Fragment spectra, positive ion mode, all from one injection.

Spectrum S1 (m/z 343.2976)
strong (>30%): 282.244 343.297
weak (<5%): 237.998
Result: Ion formula C19H39N2O3+; adduct and structure open. RT = 3.2 min.
Peak assignments: 282.244: C17H32NO2+; 343.297: precursor

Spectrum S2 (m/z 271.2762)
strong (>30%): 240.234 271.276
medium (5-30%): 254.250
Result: C16H35N2O+; most likely C16H34N2O as [M+H]+. No structure assigned. RT = 5.7 min.
Peak assignments: 240.234: C15H30NO+; 254.250: C16H32NO+; 271.276: precursor
Chance of each structure for C16H34N2O [M+H]+: N-[3-(methylamino)propyl]dodecanamide, CCCCCCCCCCCC(=O)NCCCNC (0.08); N-(3-aminopropyl)-N-methyldodecanamide, CCCCCCCCCCCC(=O)N(C)CCCN (0.06); other (0.86)

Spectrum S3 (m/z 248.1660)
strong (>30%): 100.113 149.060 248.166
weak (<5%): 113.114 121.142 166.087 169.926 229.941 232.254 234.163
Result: C15H22NO2+; most likely C15H21NO2 as [M+H]+. No structure assigned. RT = 3.2 min.
Peak assignments: 100.113: C6H14N+; 149.060: C9H9O2+; 166.087: C9H12NO2+; 248.166: precursor

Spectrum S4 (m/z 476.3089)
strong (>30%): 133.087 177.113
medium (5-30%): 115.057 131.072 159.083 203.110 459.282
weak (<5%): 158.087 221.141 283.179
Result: Best structure, with high confidence: decaethylene glycol, OCCOCCOCCOCCOCCOCCOCCOCCOCCOCCO (C20H42O11, [M+NH4]+). RT = 2.5 min.
Peak assignments: 131.072: C6H11O3+; 133.087: C6H13O3+; 177.113: C8H17O4+; 459.282: C20H43O11+
Chance of each structure for C20H42O11 [M+NH4]+: decaethylene glycol, OCCOCCOCCOCCOCCOCCOCCOCCOCCOCCO (0.91); other (0.09)

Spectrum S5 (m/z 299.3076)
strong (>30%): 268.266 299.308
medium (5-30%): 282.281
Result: C18H39N2O+; most likely C18H38N2O as [M+H]+. No structure assigned. RT = 7.2 min.
Peak assignments: 268.266: C17H34NO+; 282.281: C18H36NO+; 299.308: precursor
Chance of each structure for C18H38N2O [M+H]+: N-[3-(methylamino)propyl]tetradecanamide, CCCCCCCCCCCCCC(=O)NCCCNC (0.42); other (0.58)

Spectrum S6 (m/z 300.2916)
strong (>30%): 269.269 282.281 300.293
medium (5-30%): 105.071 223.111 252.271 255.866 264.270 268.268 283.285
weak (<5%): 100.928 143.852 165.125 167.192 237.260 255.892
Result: C18H38NO2+; most likely C18H37NO2 as [M+H]+. No structure assigned. RT = 8.5 min.
Peak assignments: 105.071: C8H9+; 237.260: C17H33+; 252.271: C17H34N+; 264.270: C18H34N+; 282.281: C18H36NO+; 300.293: precursor

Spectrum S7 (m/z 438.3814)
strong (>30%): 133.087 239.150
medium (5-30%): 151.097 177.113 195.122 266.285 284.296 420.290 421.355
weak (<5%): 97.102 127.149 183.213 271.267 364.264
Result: C23H52NO6+; most likely C23H48O6 as [M+NH4]+. No structure assigned. RT = 8.4 min.
Peak assignments: 151.097: C6H15O4+; 239.150: C10H23O6+; 421.355: C23H49O6+
Chance of each structure for C23H48O6 [M+NH4]+: 2-[2-[2-[2-(2-tridecoxyethoxy)ethoxy]ethoxy]ethoxy]ethanol, CCCCCCCCCCCCCOCCOCCOCCOCCOCCO (0.21); other (0.79)

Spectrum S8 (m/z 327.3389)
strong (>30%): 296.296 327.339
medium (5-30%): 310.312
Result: C20H43N2O+; most likely C20H42N2O as [M+H]+. No structure assigned. RT = 9.1 min.
Peak assignments: 296.296: C19H38NO+; 310.312: C20H40NO+; 327.339: precursor
Chance of each structure for C20H42N2O [M+H]+: N-[3-(methylamino)propyl]hexadecanamide, CCCCCCCCCCCCCCCC(=O)NCCCNC (0.29); other (0.71)

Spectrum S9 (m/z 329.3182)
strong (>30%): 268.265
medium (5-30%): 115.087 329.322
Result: Ion formula C19H41N2O2+; adduct and structure open. RT = 7.4 min.
Peak assignments: 115.087: C5H11N2O+; 268.265: C17H34NO+; 329.322: precursor
Chance of each structure for C19H40N2O2 [M+H]+: N,N-dimethyl-3-(tetradecanoylamino)propan-1-amine oxide, CCCCCCCCCCCCCC(=O)NCCC[N+](C)(C)[O-] (0.28); other (0.72)

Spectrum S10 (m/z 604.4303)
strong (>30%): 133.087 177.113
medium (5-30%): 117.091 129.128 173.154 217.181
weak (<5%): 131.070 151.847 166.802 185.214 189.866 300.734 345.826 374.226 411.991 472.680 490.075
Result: C28H62NO12+; most likely C28H58O12 as [M+NH4]+. No structure assigned. Likely class: Organooxygen compounds. RT = 3.4 min.
Peak assignments: 117.091: C6H13O2+; 129.128: C8H17O+; 133.087: C6H13O3+; 173.154: C10H21O2+; 177.113: C8H17O4+; 217.181: C12H25O3+
Chance of each structure for C28H58O12 [M+NH4]+: CCCCCCOCCOCCOCCOCCOCCOCCOCCOCCOCCOCCOCCO (0.47); CCC(C)CCOCCOCCOCCOCCOCCOCCOCCOCCOCCOCCOCCO (in silico) (0.05); other (0.48)

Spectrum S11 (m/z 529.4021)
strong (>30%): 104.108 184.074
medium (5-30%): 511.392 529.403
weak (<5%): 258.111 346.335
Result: Formula only (level 4): ion C32H53N2O4+; adduct uncertain. RT = 8.2 min.
Peak assignments: 104.108: C5H14NO+; 184.074: C9H12O4+•; 511.392: C32H51N2O3+; 529.403: precursor

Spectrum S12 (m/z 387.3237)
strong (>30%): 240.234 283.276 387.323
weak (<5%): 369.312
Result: C21H43N2O4+; most likely C21H42N2O4 as [M+H]+. No structure assigned. RT = 5.8 min.
Peak assignments: 240.234: C15H30NO+; 283.276: C17H35N2O+; 387.323: precursor

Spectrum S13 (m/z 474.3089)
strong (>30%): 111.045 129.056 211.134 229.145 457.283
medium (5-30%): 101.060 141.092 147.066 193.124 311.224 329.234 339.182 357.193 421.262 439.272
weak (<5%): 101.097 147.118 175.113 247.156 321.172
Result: Ion formula C24H44NO8+; adduct and structure open. RT = 4.9 min.
Peak assignments: 101.060: C5H9O2+; 111.045: C6H7O2+; 129.056: C6H9O3+; 141.092: C8H13O2+; 147.066: C6H11O4+; 193.124: C12H17O2+; 211.134: C12H19O3+; 229.145: C12H21O4+; 247.156: C12H23O5+; 311.224: C18H31O4+; 329.234: C18H33O5+; 357.193: C18H29O7+; 421.262: C24H37O6+; 439.272: C24H39O7+; 457.283: C24H41O8+

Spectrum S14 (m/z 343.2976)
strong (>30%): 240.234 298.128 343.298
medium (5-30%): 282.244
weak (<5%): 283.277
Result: Ion formula C19H39N2O3+; adduct and structure open. Likely class: Carboxylic acids and derivatives. RT = 4.5 min.
Peak assignments: 240.234: C15H30NO+; 282.244: C17H32NO2+; 343.298: precursor

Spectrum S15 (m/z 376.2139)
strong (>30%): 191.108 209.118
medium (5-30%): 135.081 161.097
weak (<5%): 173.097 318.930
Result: Putatively Bisphenol A (2,3-dihydroxypropyl) glycidyl ether (C21H26O5, [M+NH4]+): C1(COc2ccc(C(C)(C)c3ccc(OCC(O)CO)cc3)cc2)CO1. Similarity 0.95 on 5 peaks. RT = 3.3 min.
Peak assignments: 135.081: C9H11O+; 161.097: C11H13O+; 173.097: C12H13O+; 191.108: C12H15O2+; 209.118: C12H17O3+

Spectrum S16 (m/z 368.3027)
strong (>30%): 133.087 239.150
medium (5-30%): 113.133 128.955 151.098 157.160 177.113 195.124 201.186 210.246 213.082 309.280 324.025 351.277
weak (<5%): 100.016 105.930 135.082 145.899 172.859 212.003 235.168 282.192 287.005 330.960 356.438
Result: C18H42NO6+; most likely C18H38O6 as [M+NH4]+. No structure assigned. Likely class: Organooxygen compounds. RT = 4.8 min.
Peak assignments: 113.133: C8H17+; 133.087: C6H13O3+; 135.082: C9H11O+; 151.098: C6H15O4+; 157.160: C10H21O+; 177.113: C8H17O4+; 195.124: C8H19O5+; 201.186: C12H25O2+; 239.150: C10H23O6+; 351.277: C18H39O6+
Chance of each structure for C18H38O6 [M+NH4]+: 3,6,9,12,15-Pentaoxatricosan-1-ol, CCCCCCCCOCCOCCOCCOCCOCCO (0.44); CC(C)CCCCCOCCOCCOCCOCCOCCO (0.08); CCCCC(C)CCOCCOCCOCCOCCOCCO (0.08); CCC(C)CCCCOCCOCCOCCOCCOCCO (0.05); other (0.35)

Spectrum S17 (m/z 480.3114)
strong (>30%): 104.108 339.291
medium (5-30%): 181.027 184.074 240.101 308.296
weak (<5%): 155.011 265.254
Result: Ion formula C23H47NO7P+; adduct and structure open. RT = 8.2 min.
Peak assignments: 104.108: C5H14NO+; 155.011: C3H8O5P+; 181.027: C5H10O5P+; 184.074: C5H15NO4P+; 240.101: C8H19NO5P+; 308.296: C20H38NO+; 339.291: C21H39O3+

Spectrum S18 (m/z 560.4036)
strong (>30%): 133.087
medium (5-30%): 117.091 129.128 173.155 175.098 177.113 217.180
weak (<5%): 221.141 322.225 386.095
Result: C26H58NO11+; most likely C26H54O11 as [M+NH4]+. No structure assigned. Likely class: Organooxygen compounds. RT = 3.4 min.
Peak assignments: 117.091: C6H13O2+; 129.128: C8H17O+; 133.087: C6H13O3+; 173.155: C10H21O2+; 175.098: C8H15O4+; 177.113: C8H17O4+; 217.180: C12H25O3+
Chance of each structure for C26H54O11 [M+NH4]+: CCCCCCOCCOCCOCCOCCOCCOCCOCCOCCOCCOCCO (0.45); CCC(C)CCOCCOCCOCCOCCOCCOCCOCCOCCOCCOCCO (in silico) (0.05); other (0.50)

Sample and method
Sample origin: Homo sapiens
Acquired on: LTQ Orbitrap Velos
Run details: time: 48 h; treatment: viral protein N plasmid; strain: HEK293T; material: cells
Dataset: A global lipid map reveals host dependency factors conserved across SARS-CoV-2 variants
